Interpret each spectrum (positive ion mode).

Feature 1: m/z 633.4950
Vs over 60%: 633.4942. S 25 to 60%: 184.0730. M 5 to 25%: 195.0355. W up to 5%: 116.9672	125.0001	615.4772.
SM 29:1;O2, C34H69N2O6P, [M+H]+; sphingomyelin by its class-specific fragments. Sum composition; the individual chains are not resolved. Eluted at 4.1 min.
Annotated peaks: 125.0001 = C2H6O4P+; 184.0730 = C5H15NO4P+; 633.4942 = C34H70N2O6P+ precursor

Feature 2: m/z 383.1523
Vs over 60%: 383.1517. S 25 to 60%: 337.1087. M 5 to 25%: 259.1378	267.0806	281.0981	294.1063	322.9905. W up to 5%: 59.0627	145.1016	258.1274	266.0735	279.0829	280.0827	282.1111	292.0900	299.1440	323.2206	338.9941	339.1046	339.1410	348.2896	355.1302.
Likely formula C22H23ClN2O2 ([M+H]+, ion C22H24ClN2O2+). Likely class: Benzazepines. Estimated probability 0.97. Eluted at 1.0 min.
Annotated peaks: 145.1016 = C11H13+; 266.0735 = C17H13ClN+; 294.1063 = C19H17ClN+ (loss of C3H7NO2); 337.1087 = C20H18ClN2O+ (loss of C2H6O); 383.1517 = C22H24ClN2O2+ precursor

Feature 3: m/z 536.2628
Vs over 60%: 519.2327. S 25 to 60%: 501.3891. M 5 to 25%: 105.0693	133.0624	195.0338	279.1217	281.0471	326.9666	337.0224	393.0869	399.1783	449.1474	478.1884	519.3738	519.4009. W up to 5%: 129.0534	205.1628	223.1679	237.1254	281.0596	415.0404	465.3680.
The ion is best explained as C20H38N7O10+. Eluted at 1.3 min.
Annotated peaks: 105.0693 = C8H9+; 237.1254 = C12H17N2O3+; 478.1884 = C16H28N7O10+ (loss of C4H10)

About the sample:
Sample origin: Homo sapiens
Method: positive mode QTOF
Material: fasted plasma
Clinical group: healthy control
Title: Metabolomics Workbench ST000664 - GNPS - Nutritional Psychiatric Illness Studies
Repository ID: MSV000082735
